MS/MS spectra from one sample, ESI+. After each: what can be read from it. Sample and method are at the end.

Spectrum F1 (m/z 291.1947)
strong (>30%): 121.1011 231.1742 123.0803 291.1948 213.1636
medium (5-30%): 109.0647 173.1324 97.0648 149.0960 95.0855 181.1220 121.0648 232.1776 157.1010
Likely formula C18H26O3 ([M+H]+, ion C18H27O3+). Retention 5.6 min.
Peaks:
  95.0855 C7H11+
  97.0648 C6H9O+
  109.0647 C7H9O+
  121.0648 C8H9O+
  121.1011 C9H13+
  123.0803 C8H11O+
  149.0960 C10H13O+
  157.1010 C12H13+
  173.1324 C13H17+
  181.1220 C11H17O2+
  213.1636 C16H21+
  231.1742 C16H23O+
  291.1948 C18H27O3+ precursor
Possible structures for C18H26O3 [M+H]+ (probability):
  0.22 COC(=O)C1(C)CCCC2(C)C3CCC(=O)C=C3CCC12
  0.06 COC(=O)C1(C)CCCC2(C)C3=CC(=O)CCC3CCC12
  0.05 C=C1CCC2C(C(=O)OC)CCCC2(C)C1C=CC(C)=O
  0.67 other

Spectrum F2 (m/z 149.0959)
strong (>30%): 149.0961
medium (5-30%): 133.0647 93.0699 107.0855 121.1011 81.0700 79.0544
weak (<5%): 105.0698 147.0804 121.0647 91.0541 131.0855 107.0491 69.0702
Composition C10H13O+; not identified further. Retention 5.7 min.
Peaks:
  69.0702 C5H9+
  79.0544 C6H7+
  81.0700 C6H9+
  91.0541 C7H7+
  93.0699 C7H9+
  105.0698 C8H9+
  107.0491 C7H7O+
  107.0855 C8H11+
  121.0647 C8H9O+
  121.1011 C9H13+
  131.0855 C10H11+
  133.0647 C9H9O+
  149.0961 C10H13O+ precursor

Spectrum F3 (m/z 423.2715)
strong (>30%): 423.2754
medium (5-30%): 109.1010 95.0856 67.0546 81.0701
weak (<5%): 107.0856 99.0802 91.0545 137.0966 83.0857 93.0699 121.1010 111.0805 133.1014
Composition C24H39O6+; not identified further. Likely class: Fatty Acyls. Retention 5.7 min.
Peaks:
  67.0546 C5H7+
  81.0701 C6H9+
  83.0857 C6H11+
  91.0545 C7H7+
  93.0699 C7H9+
  95.0856 C7H11+
  99.0802 C6H11O+
  107.0856 C8H11+
  109.1010 C8H13+
  111.0805 C7H11O+
  121.1010 C9H13+
  133.1014 C10H13+
  137.0966 C9H13O+
  423.2754 C24H39O6+ precursor

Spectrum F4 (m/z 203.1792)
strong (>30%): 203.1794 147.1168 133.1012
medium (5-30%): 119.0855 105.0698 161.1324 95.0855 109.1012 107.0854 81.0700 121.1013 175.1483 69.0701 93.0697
Composition C15H23+; not identified further. Retention 5.7 min.
Peaks:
  69.0701 C5H9+
  81.0700 C6H9+
  93.0697 C7H9+
  95.0855 C7H11+
  105.0698 C8H9+
  107.0854 C8H11+
  109.1012 C8H13+
  119.0855 C9H11+
  121.1013 C9H13+
  133.1012 C10H13+
  147.1168 C11H15+
  161.1324 C12H17+
  175.1483 C13H19+
  203.1794 C15H23+ precursor

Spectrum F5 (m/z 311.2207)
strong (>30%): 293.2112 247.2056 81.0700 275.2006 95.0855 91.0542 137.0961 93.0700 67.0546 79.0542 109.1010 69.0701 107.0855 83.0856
Composition C18H31O4+; not identified further. Retention 5.7 min.
Peaks:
  67.0546 C5H7+
  69.0701 C5H9+
  79.0542 C6H7+
  81.0700 C6H9+
  83.0856 C6H11+
  91.0542 C7H7+
  93.0700 C7H9+
  95.0855 C7H11+
  107.0855 C8H11+
  109.1010 C8H13+
  137.0961 C9H13O+
  247.2056 C17H27O+
  275.2006 C18H27O2+
  293.2112 C18H29O3+

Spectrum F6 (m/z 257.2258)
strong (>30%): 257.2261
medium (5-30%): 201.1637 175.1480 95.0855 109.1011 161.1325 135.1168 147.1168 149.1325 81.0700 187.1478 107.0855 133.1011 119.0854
Composition C19H29+; not identified further. Retention 5.7 min.
Peaks:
  81.0700 C6H9+
  95.0855 C7H11+
  107.0855 C8H11+
  109.1011 C8H13+
  119.0854 C9H11+
  133.1011 C10H13+
  135.1168 C10H15+
  147.1168 C11H15+
  149.1325 C11H17+
  161.1325 C12H17+
  175.1480 C13H19+
  187.1478 C14H19+
  201.1637 C15H21+
  257.2261 C19H29+ precursor

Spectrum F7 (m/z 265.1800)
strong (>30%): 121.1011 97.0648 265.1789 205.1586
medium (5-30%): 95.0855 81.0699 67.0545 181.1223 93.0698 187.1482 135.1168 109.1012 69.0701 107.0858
Composition C16H25O3+; not identified further. Retention 5.7 min.
Peaks:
  67.0545 C5H7+
  69.0701 C5H9+
  81.0699 C6H9+
  93.0698 C7H9+
  95.0855 C7H11+
  97.0648 C6H9O+
  107.0858 C8H11+
  109.1012 C8H13+
  121.1011 C9H13+
  135.1168 C10H15+
  181.1223 C11H17O2+
  187.1482 C14H19+
  205.1586 C14H21O+
  265.1789 C16H25O3+ precursor

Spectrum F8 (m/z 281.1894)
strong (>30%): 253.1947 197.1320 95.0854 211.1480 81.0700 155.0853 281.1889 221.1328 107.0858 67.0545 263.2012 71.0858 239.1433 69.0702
Composition C20H25O+; not identified further. Retention 5.7 min.
Peaks:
  67.0545 C5H7+
  69.0702 C5H9+
  71.0858 C5H11+
  81.0700 C6H9+
  95.0854 C7H11+
  107.0858 C8H11+
  155.0853 C12H11+
  197.1320 C15H17+
  211.1480 C16H19+
  221.1328 C17H17+
  239.1433 C17H19O+
  253.1947 C19H25+
  281.1889 C20H25O+ precursor

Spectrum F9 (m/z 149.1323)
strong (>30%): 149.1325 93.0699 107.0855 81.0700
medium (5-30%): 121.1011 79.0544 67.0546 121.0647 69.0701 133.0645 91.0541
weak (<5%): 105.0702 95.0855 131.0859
Composition C11H17+; not identified further. Retention 5.7 min.
Peaks:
  67.0546 C5H7+
  69.0701 C5H9+
  79.0544 C6H7+
  81.0700 C6H9+
  91.0541 C7H7+
  93.0699 C7H9+
  95.0855 C7H11+
  105.0702 C8H9+
  107.0855 C8H11+
  121.1011 C9H13+
  149.1325 C11H17+ precursor

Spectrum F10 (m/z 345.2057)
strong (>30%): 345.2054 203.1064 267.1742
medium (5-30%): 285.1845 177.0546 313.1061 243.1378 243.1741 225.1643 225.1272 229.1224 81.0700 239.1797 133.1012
Composition C21H29O4+; not identified further. Retention 5.7 min.
Peaks:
  81.0700 C6H9+
  133.1012 C10H13+
  177.0546 C10H9O3+
  203.1064 C13H15O2+
  225.1272 C16H17O+
  225.1643 C17H21+
  229.1224 C15H17O2+
  239.1797 C18H23+
  243.1378 C16H19O2+
  243.1741 C17H23O+
  267.1742 C19H23O+
  285.1845 C19H25O2+
  345.2054 C21H29O4+ precursor

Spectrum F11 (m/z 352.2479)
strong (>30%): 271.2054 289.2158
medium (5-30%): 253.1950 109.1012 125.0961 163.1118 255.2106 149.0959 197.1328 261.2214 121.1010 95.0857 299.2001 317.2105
Likely formula C20H30O4 ([M+NH4]+, ion C20H34NO4+). Retention 5.8 min.
Peaks:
  95.0857 C7H11+
  109.1012 C8H13+
  121.1010 C9H13+
  125.0961 C8H13O+
  149.0959 C10H13O+
  163.1118 C11H15O+
  253.1950 C19H25+
  255.2106 C19H27+
  261.2214 C18H29O+
  271.2054 C19H27O+
  289.2158 C19H29O2+
  299.2001 C20H27O2+
  317.2105 C20H29O3+

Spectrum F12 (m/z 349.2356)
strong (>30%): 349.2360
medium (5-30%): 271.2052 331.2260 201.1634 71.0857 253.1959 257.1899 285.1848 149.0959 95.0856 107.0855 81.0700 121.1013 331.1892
Best ion formula, uncertain: C21H33O4+. Another ion of the same compound would help confirm this. Retention 5.8 min.
Peaks:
  71.0857 C5H11+
  81.0700 C6H9+
  95.0856 C7H11+
  107.0855 C8H11+
  121.1013 C9H13+
  149.0959 C10H13O+
  201.1634 C15H21+
  253.1959 C19H25+
  257.1899 C18H25O+
  271.2052 C19H27O+
  285.1848 C19H25O2+
  331.2260 C21H31O3+
  349.2360 C21H33O4+ precursor

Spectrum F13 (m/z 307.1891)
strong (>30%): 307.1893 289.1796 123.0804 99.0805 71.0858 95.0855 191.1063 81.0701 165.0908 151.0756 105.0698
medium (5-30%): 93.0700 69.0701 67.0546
Composition C18H27O4+; not identified further. Retention 5.8 min.
Peaks:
  67.0546 C5H7+
  69.0701 C5H9+
  71.0858 C5H11+
  81.0701 C6H9+
  93.0700 C7H9+
  95.0855 C7H11+
  99.0805 C6H11O+
  105.0698 C8H9+
  123.0804 C8H11O+
  151.0756 C9H11O2+
  165.0908 C10H13O2+
  191.1063 C12H15O2+
  289.1796 C18H25O3+
  307.1893 C18H27O4+ precursor

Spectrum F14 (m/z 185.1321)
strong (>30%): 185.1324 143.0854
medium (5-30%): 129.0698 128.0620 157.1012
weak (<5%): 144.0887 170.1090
Composition C14H17+; not identified further. Retention 5.8 min.
Peaks:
  128.0620 C10H8+•
  129.0698 C10H9+
  143.0854 C11H11+
  157.1012 C12H13+
  185.1324 C14H17+ precursor

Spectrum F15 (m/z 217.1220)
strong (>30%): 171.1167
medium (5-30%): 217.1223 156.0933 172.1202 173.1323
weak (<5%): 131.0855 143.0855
Composition C14H17O2+; not identified further. Retention 5.8 min.
Peaks:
  131.0855 C10H11+
  143.0855 C11H11+
  156.0933 C12H12+•
  171.1167 C13H15+
  173.1323 C13H17+
  217.1223 C14H17O2+ precursor

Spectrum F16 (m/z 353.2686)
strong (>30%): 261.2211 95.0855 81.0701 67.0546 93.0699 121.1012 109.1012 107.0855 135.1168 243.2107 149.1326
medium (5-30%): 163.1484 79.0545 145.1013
Lipid MG 18:3 (C21H36O4, [M+H]+); chains and positions are not fixed. Retention 5.9 min.
Peaks:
  67.0546 C5H7+
  79.0545 C6H7+
  81.0701 C6H9+
  93.0699 C7H9+
  95.0855 C7H11+
  107.0855 C8H11+
  109.1012 C8H13+
  121.1012 C9H13+
  135.1168 C10H15+
  145.1013 C11H13+
  149.1326 C11H17+
  163.1484 C12H19+
  243.2107 C18H27+
  261.2211 C18H29O+

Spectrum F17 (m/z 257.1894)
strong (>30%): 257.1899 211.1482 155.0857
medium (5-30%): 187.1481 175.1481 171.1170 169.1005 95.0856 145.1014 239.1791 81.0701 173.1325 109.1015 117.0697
Composition C18H25O+; not identified further. Retention 5.9 min.
Peaks:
  81.0701 C6H9+
  95.0856 C7H11+
  109.1015 C8H13+
  117.0697 C9H9+
  145.1014 C11H13+
  155.0857 C12H11+
  169.1005 C13H13+
  171.1170 C13H15+
  173.1325 C13H17+
  175.1481 C13H19+
  187.1481 C14H19+
  211.1482 C16H19+
  239.1791 C18H23+
  257.1899 C18H25O+ precursor

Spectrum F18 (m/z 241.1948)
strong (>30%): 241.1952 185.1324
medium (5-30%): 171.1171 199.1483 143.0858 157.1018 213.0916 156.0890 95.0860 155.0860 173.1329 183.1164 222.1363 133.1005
Composition C18H25+; not identified further. Retention 5.9 min.
Peaks:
  95.0860 C7H11+
  133.1005 C10H13+
  143.0858 C11H11+
  155.0860 C12H11+
  157.1018 C12H13+
  171.1171 C13H15+
  173.1329 C13H17+
  183.1164 C14H15+
  185.1324 C14H17+
  199.1483 C15H19+
  241.1952 C18H25+ precursor

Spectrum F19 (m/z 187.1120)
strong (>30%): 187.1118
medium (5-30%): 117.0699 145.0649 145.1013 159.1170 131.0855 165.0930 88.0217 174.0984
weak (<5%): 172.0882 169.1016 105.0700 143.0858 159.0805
Composition C13H15O+; not identified further. Retention 5.9 min.
Peaks:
  105.0700 C8H9+
  117.0699 C9H9+
  131.0855 C10H11+
  143.0858 C11H11+
  145.0649 C10H9O+
  145.1013 C11H13+
  159.0805 C11H11O+
  159.1170 C12H15+
  169.1016 C13H13+
  172.0882 C12H12O+•
  187.1118 C13H15O+ precursor

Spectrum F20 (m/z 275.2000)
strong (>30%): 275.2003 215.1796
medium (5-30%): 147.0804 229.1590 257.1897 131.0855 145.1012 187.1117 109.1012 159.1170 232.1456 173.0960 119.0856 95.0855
Composition C18H27O2+; not identified further. Retention 5.9 min.
Peaks:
  95.0855 C7H11+
  109.1012 C8H13+
  119.0856 C9H11+
  131.0855 C10H11+
  145.1012 C11H13+
  147.0804 C10H11O+
  159.1170 C12H15+
  173.0960 C12H13O+
  187.1117 C13H15O+
  215.1796 C16H23+
  229.1590 C16H21O+
  232.1456 C15H20O2+•
  257.1897 C18H25O+
  275.2003 C18H27O2+ precursor

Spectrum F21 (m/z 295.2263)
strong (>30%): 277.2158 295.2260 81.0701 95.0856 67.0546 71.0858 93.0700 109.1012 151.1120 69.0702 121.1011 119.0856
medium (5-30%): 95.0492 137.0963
Composition C18H31O3+; not identified further. Retention 6.0 min.
Peaks:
  67.0546 C5H7+
  69.0702 C5H9+
  71.0858 C5H11+
  81.0701 C6H9+
  93.0700 C7H9+
  95.0492 C6H7O+
  95.0856 C7H11+
  109.1012 C8H13+
  119.0856 C9H11+
  121.1011 C9H13+
  137.0963 C9H13O+
  151.1120 C10H15O+
  277.2158 C18H29O2+
  295.2260 C18H31O3+ precursor

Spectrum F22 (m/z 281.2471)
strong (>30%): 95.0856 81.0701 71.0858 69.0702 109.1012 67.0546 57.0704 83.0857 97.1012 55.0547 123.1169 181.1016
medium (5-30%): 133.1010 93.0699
Composition C18H33O2+; not identified further. Retention 6.0 min.
Peaks:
  55.0547 C4H7+
  57.0704 C4H9+
  67.0546 C5H7+
  69.0702 C5H9+
  71.0858 C5H11+
  81.0701 C6H9+
  83.0857 C6H11+
  93.0699 C7H9+
  95.0856 C7H11+
  97.1012 C7H13+
  109.1012 C8H13+
  123.1169 C9H15+
  133.1010 C10H13+

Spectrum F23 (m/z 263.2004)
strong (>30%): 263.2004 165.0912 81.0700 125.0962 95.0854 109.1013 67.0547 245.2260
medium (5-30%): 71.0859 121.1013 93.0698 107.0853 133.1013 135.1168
Composition C17H27O2+; not identified further. Retention 6.2 min.
Peaks:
  67.0547 C5H7+
  71.0859 C5H11+
  81.0700 C6H9+
  93.0698 C7H9+
  95.0854 C7H11+
  107.0853 C8H11+
  109.1013 C8H13+
  121.1013 C9H13+
  125.0962 C8H13O+
  133.1013 C10H13+
  135.1168 C10H15+
  165.0912 C10H13O2+
  263.2004 C17H27O2+ precursor

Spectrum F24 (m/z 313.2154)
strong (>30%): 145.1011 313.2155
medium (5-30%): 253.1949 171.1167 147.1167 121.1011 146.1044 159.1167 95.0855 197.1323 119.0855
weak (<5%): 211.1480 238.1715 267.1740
Composition C21H29O2+; not identified further. Retention 6.2 min.
Peaks:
  95.0855 C7H11+
  119.0855 C9H11+
  121.1011 C9H13+
  145.1011 C11H13+
  147.1167 C11H15+
  159.1167 C12H15+
  171.1167 C13H15+
  197.1323 C15H17+
  211.1480 C16H19+
  253.1949 C19H25+
  267.1740 C19H23O+
  313.2155 C21H29O2+ precursor

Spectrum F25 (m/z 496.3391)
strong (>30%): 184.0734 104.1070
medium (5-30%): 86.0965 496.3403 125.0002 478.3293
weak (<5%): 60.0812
[M+H]+ of LPC 16:0, C24H50NO7P (rule-based lipid annotation). Retention 6.2 min.
Peaks:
  60.0812 C3H10N+
  86.0965 C5H12N+
  104.1070 C5H14NO+
  125.0002 C2H6O4P+
  184.0734 C5H15NO4P+
  478.3293 C24H49NO6P+
  496.3403 C24H51NO7P+ precursor

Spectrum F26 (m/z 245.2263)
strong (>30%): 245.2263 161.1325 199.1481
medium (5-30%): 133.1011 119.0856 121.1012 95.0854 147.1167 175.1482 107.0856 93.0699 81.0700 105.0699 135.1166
Composition C18H29+; not identified further. Retention 6.2 min.
Peaks:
  81.0700 C6H9+
  93.0699 C7H9+
  95.0854 C7H11+
  105.0699 C8H9+
  107.0856 C8H11+
  119.0856 C9H11+
  121.1012 C9H13+
  133.1011 C10H13+
  135.1166 C10H15+
  147.1167 C11H15+
  161.1325 C12H17+
  175.1482 C13H19+
  245.2263 C18H29+ precursor

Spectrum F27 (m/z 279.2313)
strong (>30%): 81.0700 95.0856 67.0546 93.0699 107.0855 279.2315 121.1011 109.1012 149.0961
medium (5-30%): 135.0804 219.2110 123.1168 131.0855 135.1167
Composition C18H31O2+; not identified further. Retention 6.3 min.
Peaks:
  67.0546 C5H7+
  81.0700 C6H9+
  93.0699 C7H9+
  95.0856 C7H11+
  107.0855 C8H11+
  109.1012 C8H13+
  121.1011 C9H13+
  123.1168 C9H15+
  131.0855 C10H11+
  135.0804 C9H11O+
  135.1167 C10H15+
  149.0961 C10H13O+
  219.2110 C16H27+
  279.2315 C18H31O2+ precursor

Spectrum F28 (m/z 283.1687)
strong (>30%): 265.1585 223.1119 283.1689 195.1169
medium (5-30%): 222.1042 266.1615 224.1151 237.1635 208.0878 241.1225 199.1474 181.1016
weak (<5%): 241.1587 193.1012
Composition C19H23O2+; not identified further. Retention 6.3 min.
Peaks:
  181.1016 C14H13+
  195.1169 C15H15+
  199.1474 C15H19+
  222.1042 C16H14O+•
  223.1119 C16H15O+
  237.1635 C18H21+
  241.1225 C16H17O2+
  265.1585 C19H21O+
  283.1689 C19H23O2+ precursor

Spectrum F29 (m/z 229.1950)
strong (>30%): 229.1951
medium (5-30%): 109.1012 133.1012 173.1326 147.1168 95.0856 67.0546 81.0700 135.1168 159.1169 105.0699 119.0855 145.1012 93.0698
Composition C17H25+; not identified further. Retention 6.4 min.
Peaks:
  67.0546 C5H7+
  81.0700 C6H9+
  93.0698 C7H9+
  95.0856 C7H11+
  105.0699 C8H9+
  109.1012 C8H13+
  119.0855 C9H11+
  133.1012 C10H13+
  135.1168 C10H15+
  145.1012 C11H13+
  147.1168 C11H15+
  159.1169 C12H15+
  173.1326 C13H17+
  229.1951 C17H25+ precursor

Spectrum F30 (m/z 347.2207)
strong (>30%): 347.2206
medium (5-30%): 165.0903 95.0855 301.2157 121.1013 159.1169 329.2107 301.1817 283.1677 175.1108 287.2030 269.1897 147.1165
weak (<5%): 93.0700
Likely formula C21H30O4 ([M+H]+, ion C21H31O4+). Retention 6.4 min.
Peaks:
  93.0700 C7H9+
  95.0855 C7H11+
  121.1013 C9H13+
  147.1165 C11H15+
  159.1169 C12H15+
  165.0903 C10H13O2+
  175.1108 C12H15O+
  269.1897 C19H25O+
  301.2157 C20H29O2+
  329.2107 C21H29O3+
  347.2206 C21H31O4+ precursor

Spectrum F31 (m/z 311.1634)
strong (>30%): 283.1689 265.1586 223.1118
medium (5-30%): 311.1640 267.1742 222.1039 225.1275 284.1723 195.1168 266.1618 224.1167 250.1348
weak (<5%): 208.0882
Composition C20H23O3+; not identified further. Retention 6.4 min.
Peaks:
  195.1168 C15H15+
  222.1039 C16H14O+•
  223.1118 C16H15O+
  225.1275 C16H17O+
  265.1586 C19H21O+
  267.1742 C19H23O+
  283.1689 C19H23O2+
  311.1640 C20H23O3+ precursor

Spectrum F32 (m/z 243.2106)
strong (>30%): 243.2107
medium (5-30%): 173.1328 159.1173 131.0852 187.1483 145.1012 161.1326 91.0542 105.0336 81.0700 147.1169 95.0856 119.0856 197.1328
Composition C18H27+; not identified further. Retention 6.4 min.
Peaks:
  81.0700 C6H9+
  91.0542 C7H7+
  95.0856 C7H11+
  119.0856 C9H11+
  131.0852 C10H11+
  145.1012 C11H13+
  147.1169 C11H15+
  159.1173 C12H15+
  161.1326 C12H17+
  173.1328 C13H17+
  187.1483 C14H19+
  243.2107 C18H27+ precursor
Possible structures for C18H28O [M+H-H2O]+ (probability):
  0.04 CCC=CCC=CCC=CC=CC(O)CC=CCC (in silico)
  0.03 CCC=CCC=CC=CC(O)CC=CCC=CCC (in silico)
  0.03 CCC=CCC=CCC=CCC=CC=CC(O)CC (in silico)
  0.90 other

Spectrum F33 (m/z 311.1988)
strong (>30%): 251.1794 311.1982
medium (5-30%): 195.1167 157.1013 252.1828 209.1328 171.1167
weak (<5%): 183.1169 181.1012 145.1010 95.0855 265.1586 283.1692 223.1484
Composition C21H27O2+; not identified further. Retention 6.5 min.
Peaks:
  145.1010 C11H13+
  157.1013 C12H13+
  171.1167 C13H15+
  181.1012 C14H13+
  183.1169 C14H15+
  195.1167 C15H15+
  209.1328 C16H17+
  251.1794 C19H23+
  311.1982 C21H27O2+ precursor

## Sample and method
Instrument: Q Exactive
Preparation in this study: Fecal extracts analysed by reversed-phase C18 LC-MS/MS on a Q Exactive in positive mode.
Run type: medium control
Study: ONR Primary - Rat - fecal
Keywords: ONR, Stool, metabolomics, sleep, GNPS
MassIVE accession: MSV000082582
